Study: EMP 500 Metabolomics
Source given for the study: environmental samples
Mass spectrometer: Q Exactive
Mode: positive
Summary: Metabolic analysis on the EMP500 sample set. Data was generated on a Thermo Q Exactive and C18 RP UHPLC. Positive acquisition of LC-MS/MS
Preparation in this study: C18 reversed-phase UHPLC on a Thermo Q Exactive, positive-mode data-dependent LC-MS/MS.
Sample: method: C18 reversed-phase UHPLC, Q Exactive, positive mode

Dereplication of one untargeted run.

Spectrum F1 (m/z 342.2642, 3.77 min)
dominant, > 50 %: 261.185 [C17H25O2+] 279.195 [C17H27O3+] | major, 15–50 %: 132.045 137.096 [C9H13O+] 233.190 [C16H25O+] | minor, 4–15 %: 71.049 [C4H7O+] 81.070 [C6H9+] 95.086 [C7H11+] 109.101 [C8H13+] 149.097 [C10H13O+] 181.159 [C12H21O+] 251.200 [C16H27O2+] 280.198 297.123
Interpretation: Ion formula C19H36NO4+; adduct and structure open. Confidence 1.00.

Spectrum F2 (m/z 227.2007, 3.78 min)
dominant, > 50 %: 69.070 [C5H9+] 81.070 [C6H9+] 83.086 [C6H11+] 95.086 [C7H11+] 97.101 [C7H13+] 107.086 [C8H11+] 135.117 | major, 15–50 %: 57.070 [C4H9+] 67.055 [C5H7+] 90.977 93.070 [C7H9+] 109.101 [C8H13+] 121.101 [C9H13+] 149.133 [C11H17+]
Interpretation: Ion formula C14H27O2+; adduct and structure open. Confidence 1.00.

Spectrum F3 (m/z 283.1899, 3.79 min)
dominant, > 50 %: 97.065 [C6H9O+] | major, 15–50 %: 55.018 [C3H3O+] 67.055 [C5H7+] 81.070 [C6H9+] 89.060 93.070 [C7H9+] 95.086 [C7H11+] 107.086 [C8H11+] 109.101 [C8H13+] 121.101 [C9H13+] 123.081 [C8H11O+] 149.096 [C10H13O+] 247.169 [C16H23O2+] 265.179 [C16H25O3+]
Interpretation: Ion C16H27O4+, likely [M+H]+ of C16H26O4; structure open. Confidence 0.78.

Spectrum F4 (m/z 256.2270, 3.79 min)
dominant, > 50 %: 69.070 [C5H9+] 81.070 [C6H9+] 83.086 [C6H11+] 95.086 [C7H11+] 97.101 [C7H13+] 109.101 [C8H13+] 203.180 [C15H23+] | major, 15–50 %: 55.055 [C4H7+] 67.055 [C5H7+] 111.117 [C8H15+] 121.101 [C9H13+] 123.117 [C9H15+] 147.117 221.190 [C15H25O+]
Interpretation: Ion formula C15H30NO2+; adduct and structure open. Confidence 1.00.

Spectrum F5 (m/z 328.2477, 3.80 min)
dominant, > 50 %: 67.055 [C5H7+] 81.070 [C6H9+] 89.060 95.086 [C7H11+] | major, 15–50 %: 57.071 [C4H9+] 69.070 [C5H9+] 73.029 [C3H5O2+] 93.070 [C7H9+] 109.102 [C8H13+] 119.086 [C9H11+] 121.102 [C9H13+] 133.102 [C10H13+] 135.118 [C10H15+] 217.196 [C16H25+]
Interpretation: Ion C18H34NO4+, likely [M+NH4]+ of C18H30O4; structure open. Confidence 0.97.

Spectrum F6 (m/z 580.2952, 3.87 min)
dominant, > 50 %: 69.034 [C4H5O+] | major, 15–50 %: 83.049 [C5H7O+] 155.070 [C8H11O3+] | minor, 4–15 %: 87.044 [C4H7O2+] 101.060 [C5H9O2+] 119.070 [C5H11O3+] 165.114 166.097 169.086 [C9H13O3+] 173.081 [C8H13O4+] 259.117 [C12H19O6+] | trace, ≤ 4 %: 115.075 187.097 437.191
Interpretation: Ion C26H46NO13+, likely [M+NH4]+ of C26H42O13; structure open. Confidence 0.96.

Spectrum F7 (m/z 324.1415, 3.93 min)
dominant, > 50 %: 123.117 [C9H15+] 155.032 [C5H8NaO4+] 277.141 | major, 15–50 %: 81.070 [C6H9+] 324.142 [precursor] | minor, 4–15 %: 67.055 [C5H7+] 95.086 [C7H11+] 109.102 [C8H13+] 115.039 [C5H7O3+] 137.060 [C8H9O2+] 279.120 [C13H20NaO5+] | trace, ≤ 4 %: 107.086 125.096 278.145
Interpretation: Ion C14H23NNaO6+, likely [M+Na]+ of C14H23NO6; structure open. Class: Fatty Acyls. Confidence 0.95.

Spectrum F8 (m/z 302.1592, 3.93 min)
dominant, > 50 %: 123.117 [C9H15+] | major, 15–50 %: 57.070 [C4H9+] 81.070 [C6H9+] 83.049 [C5H7O+] 84.045 [C4H6NO+] 88.076 [C4H10NO+] 106.086 [C4H12NO2+] 107.086 [C8H11+] | minor, 4–15 %: 55.055 [C4H7+] 56.050 [C3H6N+] 71.086 [C5H11+] 120.066 [C4H10NO3+] 125.096 [C8H13O+] 241.217
Interpretation: Ion formula C14H24NO6+; adduct and structure open. Confidence 0.96.

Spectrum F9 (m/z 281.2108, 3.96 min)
dominant, > 50 %: 125.096 [C8H13O+] 133.065 [C9H9O+] 249.185 [C16H25O2+] | major, 15–50 %: 55.018 [C3H3O+] 55.055 [C4H7+] 67.055 [C5H7+] 81.070 [C6H9+] 93.070 [C7H9+] 95.085 [C7H11+] 97.101 [C7H13+] 107.086 [C8H11+] 123.080 [C8H11O+] 151.075 [C9H11O2+] 231.174 [C16H23O+]
Interpretation: Ion formula C17H29O3+; adduct and structure open. Confidence 1.00.

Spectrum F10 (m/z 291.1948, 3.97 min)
dominant, > 50 %: 291.194 [precursor] | major, 15–50 %: 57.034 [C3H5O+] 67.054 [C5H7+] 81.070 [C6H9+] 95.086 [C7H11+] 107.086 [C8H11+] 109.101 [C8H13+] 119.086 [C9H11+] 147.117 [C11H15+] | minor, 4–15 %: 91.054 [C7H7+] 93.070 [C7H9+] 105.070 [C8H9+] 133.102 [C10H13+] 135.117 [C10H15+]
Interpretation: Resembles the [M+H-H2O]+ spectrum of FA 18:4;O (m/z 275.2006); the precursor differs by +O. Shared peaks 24, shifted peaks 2. Ion formula C18H27O3+. The formula is firmer than the structure.

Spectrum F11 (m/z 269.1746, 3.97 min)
dominant, > 50 %: 195.138 [C12H19O2+] | major, 15–50 %: 109.101 [C8H13+] | minor, 4–15 %: 57.070 [C4H9+] 73.065 [C4H9O+] 95.086 [C7H11+] 135.080 [C9H11O+] 137.096 [C9H13O+] 139.075 [C8H11O2+] 149.133 [C11H17+] 151.148 [C11H19+] 167.143 [C11H19O+] 191.143 [C13H19O+] 193.159 [C13H21O+] 269.171
Interpretation: Ion C15H25O4+, likely [M+H]+ of C15H24O4; structure open. Confidence 0.90.

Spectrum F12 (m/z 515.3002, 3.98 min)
dominant, > 50 %: 109.101 [C8H13+] | major, 15–50 %: 161.096 [C11H13O+] | minor, 4–15 %: 67.055 [C5H7+] 119.086 [C9H11+] 125.060 [C7H9O2+] 133.101 [C10H13+] 137.060 [C8H9O2+] 155.071 [C8H11O3+] 189.091 [C12H13O2+] 267.138 [C18H19O2+] | trace, ≤ 4 %: 95.049 97.065 143.086 179.107
Interpretation: Ion formula C30H43O7+; adduct and structure open. Confidence 0.94.
Structure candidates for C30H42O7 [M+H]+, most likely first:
Cucurbitacin I, CC(C)(O)C=CC(=O)C(C)(O)C1C(O)CC2(C)C3CC=C4C(C=C(O)C(=O)C4(C)C)C3(C)C(=O)CC12C, p=17%
Maltepolide A, COC1CC2OC1C=C(C)C(O)CC=CC=C(C)C(=O)C(C)C=C(C)C(=O)OC(C=CC1OC1C)C2C, p=6%
Laulimalide, C=C1CC(C)CC2CC=CC(CC=CC(=O)OC(C(O)C=CC3CC(C)=CCO3)CC3OC3C(O)C1)O2, p=3%
not listed, p=74%

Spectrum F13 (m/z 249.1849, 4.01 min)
dominant, > 50 %: 71.049 [C4H7O+] 79.054 [C6H7+] 81.070 [C6H9+] 93.070 [C7H9+] 107.086 [C8H11+] 121.101 [C9H13+] 123.081 [C8H11O+] 179.143 [C12H19O+] 249.185 [precursor] | major, 15–50 %: 67.055 [C5H7+] 91.054 [C7H7+] 95.086 [C7H11+] 119.086 [C9H11+] 133.101 [C10H13+]
Interpretation: Ion formula C16H25O2+; adduct and structure open. Possibly formed in the source. Confidence 1.00. Co-elutes with F9, which gives this ion as a fragment: possibly formed in the source.

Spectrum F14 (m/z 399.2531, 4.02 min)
dominant, > 50 %: 109.101 [C8H13+] | minor, 4–15 %: 67.055 [C5H7+] 95.049 [C6H7O+] 119.086 [C9H11+] 147.081 [C10H11O+] 159.081 [C11H11O+] 173.096 [C12H13O+] 201.128 [C14H17O+] 211.112 [C15H15O+] 229.122 [C15H17O2+] 381.243 [C25H33O3+] | trace, ≤ 4 %: 131.086 145.101 173.132
Interpretation: Ion formula C25H35O4+; adduct and structure open. Confidence 0.97.

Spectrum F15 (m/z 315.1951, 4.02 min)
dominant, > 50 %: 149.060 [C9H9O2+] | major, 15–50 %: 105.034 [C7H5O+] 297.184 [C20H25O2+] 315.194 [precursor] | minor, 4–15 %: 57.034 [C3H5O+] 67.055 [C5H7+] 91.054 [C7H7+] 95.085 [C7H11+] 109.065 [C7H9O+] 187.112 [C13H15O+] 201.127 [C14H17O+] 213.128 [C15H17O+] 255.138 [C17H19O2+] 255.175 [C18H23O+]
Interpretation: Ion formula C20H27O3+; adduct and structure open. Confidence 1.00.

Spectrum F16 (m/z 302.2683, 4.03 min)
dominant, > 50 %: 88.076 [C4H10NO+] 106.086 [C4H12NO2+] | major, 15–50 %: 57.070 [C4H9+] 147.081 197.132 241.216 [C15H29O2+] 302.269 [precursor] | minor, 4–15 %: 70.066 [C4H8N+] 71.086 [C5H11+] 85.101 [C6H13+] 109.101 [C8H13+] 121.101 [C9H13+] 198.136 249.185
Interpretation: Ion C17H36NO3+, likely [M+H]+ of C17H35NO3; structure open. Class: Fatty Acyls. Confidence 0.79.
Structure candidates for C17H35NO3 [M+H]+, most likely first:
N,N-bis(2-hydroxyethyl)tridecanamide, CCCCCCCCCCCCC(=O)N(CCO)CCO, p=44%
not listed, p=56%

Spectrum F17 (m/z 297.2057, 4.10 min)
dominant, > 50 %: 127.075 [C7H11O2+] | major, 15–50 %: 67.055 [C5H7+] 71.050 [C4H7O+] 81.070 [C6H9+] 85.029 [C4H5O2+] 95.086 [C7H11+] 109.065 [C7H9O+] 109.101 [C8H13+] 121.101 [C9H13+] 123.081 [C8H11O+] 133.101 [C10H13+] 247.169 [C16H23O2+] 265.180 [C16H25O3+] 279.231
Interpretation: Tentative composition C17H29O4+. Confidence 0.82.

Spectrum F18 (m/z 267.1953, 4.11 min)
dominant, > 50 %: 95.086 [C7H11+] 123.081 [C8H11O+] 249.185 [C16H25O2+] | major, 15–50 %: 67.055 [C5H7+] 79.054 [C6H7+] 81.034 [C5H5O+] 81.070 [C6H9+] 85.101 93.070 [C7H9+] 107.086 [C8H11+] 113.096 121.101 [C9H13+] 133.101 [C10H13+] 135.117 [C10H15+]
Interpretation: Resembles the [M+H-2H2O]+ spectrum of FA 18:2;O3 (m/z 293.2111); the precursor differs by -C2H2. 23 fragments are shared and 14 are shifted. Ion formula C16H27O3+. The formula is firmer than the structure.

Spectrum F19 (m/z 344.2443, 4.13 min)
dominant, > 50 %: 137.060 [C8H9O2+] 277.180 [C17H25O3+] | major, 15–50 %: 295.190 [C17H27O4+] | minor, 4–15 %: 81.070 [C6H9+] 95.086 [C7H11+] 107.086 [C8H11+] 111.044 [C6H7O2+] 121.101 [C9H13+] 135.117 [C10H15+] 193.122 203.180 [C15H23+] 231.174 [C16H23O+] 249.185 [C16H25O2+] 278.183
Interpretation: Ion C18H34NO5+, likely [M+NH4]+ of C18H30O5; structure open. Confidence 0.97.
Structure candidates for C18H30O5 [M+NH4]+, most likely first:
11-(2-methoxy-3,4-dimethyl-5-oxofuran-2-yl)undecanoic acid, COC1(CCCCCCCCCCC(=O)O)OC(=O)C(C)=C1C, p=21%
COC(=O)CCCCCCCCCCC1(O)OC(=O)C(C)=C1C, p=5%
methyl 13-oxo-13-(2-oxooxolan-3-yl)tridecanoate, COC(=O)CCCCCCCCCCCC(=O)C1CCOC1=O, p=4%
not listed, p=70%

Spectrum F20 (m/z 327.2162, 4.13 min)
dominant, > 50 %: 137.060 [C8H9O2+] 277.180 [C17H25O3+] | major, 15–50 %: 69.070 [C5H9+] 81.070 [C6H9+] 83.086 [C6H11+] 89.060 95.086 [C7H11+] 111.044 [C6H7O2+] 121.101 [C9H13+] 133.086 135.117 [C10H15+] 231.174 [C16H23O+] 249.185 [C16H25O2+] 295.190 [C17H27O4+]
Interpretation: Ion C18H31O5+, likely [M+H]+ of C18H30O5; structure open. Confidence 0.94.
Structure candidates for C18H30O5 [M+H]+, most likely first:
11-(2-methoxy-3,4-dimethyl-5-oxofuran-2-yl)undecanoic acid, COC1(CCCCCCCCCCC(=O)O)OC(=O)C(C)=C1C, p=8%
COC(=O)CCCCCCCCCCC1(O)OC(=O)C(C)=C1C, p=3%
not listed, p=89%

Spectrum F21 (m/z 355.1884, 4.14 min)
dominant, > 50 %: 355.189 [precursor] | major, 15–50 %: 69.070 [C5H9+] 73.029 [C3H5O2+] 89.060 95.086 [C7H11+] 101.096 [C6H13O+] 109.101 [C8H13+] 308.900 | minor, 4–15 %: 67.055 [C5H7+] 71.050 [C4H7O+] 81.070 [C6H9+] 99.081 [C6H11O+] 119.086 [C9H11+] 277.216
Interpretation: Ion C20H28NaO4+, likely [M+Na]+ of C20H28O4; structure open. Confidence 0.92.

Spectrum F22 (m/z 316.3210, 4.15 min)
dominant, > 50 %: 316.321 [precursor] | major, 15–50 %: 106.086 | minor, 4–15 %: 57.070 [C4H9+] 70.065 71.086 [C5H11+] 88.076 | trace, ≤ 4 %: 67.055 [C5H7+] 81.070 [C6H9+] 85.101 [C6H13+] 93.070 [C7H9+] 95.086 [C7H11+] 109.101 [C8H13+] 119.086 173.117
Interpretation: Ion formula C19H42NO2+; adduct and structure open. Confidence 1.00.

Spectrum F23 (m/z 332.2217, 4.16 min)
dominant, > 50 %: 74.060 [C3H8NO+] 91.054 [C7H7+] 122.081 [C4H12NO3+] | major, 15–50 %: 56.050 [C3H6N+] 57.070 [C4H9+] 58.066 [C3H8N+] 67.055 [C5H7+] 69.070 [C5H9+] 79.055 [C6H7+] 81.070 [C6H9+] 93.070 [C7H9+] 95.086 [C7H11+] 117.070 [C9H9+] 332.223 [precursor]
Interpretation: Ion formula C20H30NO3+; adduct and structure open. Confidence 0.98.

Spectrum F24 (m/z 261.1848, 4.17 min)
dominant, > 50 %: 91.054 [C7H7+] 105.070 [C8H9+] 133.101 [C10H13+] 145.101 [C11H13+] 261.185 [precursor] | major, 15–50 %: 67.055 [C5H7+] 69.070 [C5H9+] 119.086 [C9H11+] 131.086 [C10H11+] 147.117 [C11H15+] 185.132 [C14H17+] 187.148 [C14H19+] 211.148 [C16H19+] 229.159 [C16H21O+]
Interpretation: Ion formula C17H25O2+; adduct and structure open. Confidence 1.00.

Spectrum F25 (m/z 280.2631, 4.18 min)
dominant, > 50 %: 81.070 [C6H9+] 95.086 [C7H11+] 109.101 [C8H13+] | major, 15–50 %: 57.070 [C4H9+] 67.055 [C5H7+] 69.070 [C5H9+] 83.086 [C6H11+] 97.101 [C7H13+] 107.086 [C8H11+] 121.101 [C9H13+] 123.117 [C9H15+] 245.226 [C18H29+] 263.237 [C18H31O+] 280.263 [precursor]
Interpretation: Ion formula C18H34NO+; adduct and structure open. Class: Fatty Acyls. Confidence 1.00.

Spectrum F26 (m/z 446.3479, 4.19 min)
dominant, > 50 %: 446.348 [precursor] | minor, 4–15 %: 58.066 [C3H8N+] 100.112 [C6H14N+] 119.086 [C9H11+] 236.149 [C10H22NO5+] | trace, ≤ 4 %: 57.070 [C4H9+] 60.081 81.070 [C6H9+] 95.086 [C7H11+] 109.101 [C8H13+] 133.065 [C9H9O+] 135.081 [C9H11O+] 144.102 [C7H14NO2+] 293.152
Interpretation: LDGTS 14:0, C24H47NO6, [M+H]+; lyso-DGTS or lyso-DGTA betaine lipid by its class-specific fragments.

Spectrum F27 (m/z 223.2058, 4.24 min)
dominant, > 50 %: 141.128 [C9H17O+] | major, 15–50 %: 57.034 [C3H5O+] 67.055 [C5H7+] 81.070 [C6H9+] 85.101 [C6H13+] 95.086 [C7H11+] 123.117 [C9H15+] 223.206 [precursor] | minor, 4–15 %: 83.086 [C6H11+] 97.101 [C7H13+] 113.096 [C7H13O+] 121.101 [C9H13+] 155.975 200.973
Interpretation: Ion formula C15H27O+; adduct and structure open. Confidence 1.00.

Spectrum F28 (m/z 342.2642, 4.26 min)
dominant, > 50 %: 74.097 [C4H12N+] 81.070 [C6H9+] 95.086 [C7H11+] 100.112 [C6H14N+] 107.085 [C8H11+] 109.101 [C8H13+] 121.101 [C9H13+] 282.244 [C17H32NO2+] | major, 15–50 %: 67.055 [C5H7+] 93.070 [C7H9+] 119.086 [C9H11+] 154.123 [C9H16NO+] 186.149 [C10H20NO2+] 301.216
Interpretation: Ion formula C19H36NO4+; adduct and structure open. Confidence 0.98.

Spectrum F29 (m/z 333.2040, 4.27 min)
dominant, > 50 %: 291.193 [C16H28NaO3+] 333.204 [precursor] | major, 15–50 %: 284.295 292.196 | minor, 4–15 %: 67.055 [C5H7+] 71.049 [C4H7O+] 79.054 [C6H7+] 81.070 [C6H9+] 88.076 91.054 [C7H7+] 93.070 [C7H9+] 105.070 [C8H9+] 113.060 [C6H9O2+] 285.298
Interpretation: Ion C18H30NaO4+, likely [M+Na]+ of C18H30O4; structure open. Confidence 0.92.

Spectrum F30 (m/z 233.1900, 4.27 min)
dominant, > 50 %: 233.190 [precursor] | major, 15–50 %: 79.055 [C6H7+] 91.054 [C7H7+] 93.070 [C7H9+] 95.086 [C7H11+] 107.086 [C8H11+] 121.101 [C9H13+] 131.086 [C10H11+] 133.102 [C10H13+] 135.117 [C10H15+] 173.133 [C13H17+] 215.180 [C16H23+] | minor, 4–15 %: 119.086 [C9H11+] 149.096 [C10H13O+]
Interpretation: Ion formula C16H25O+; adduct and structure open. Confidence 1.00.
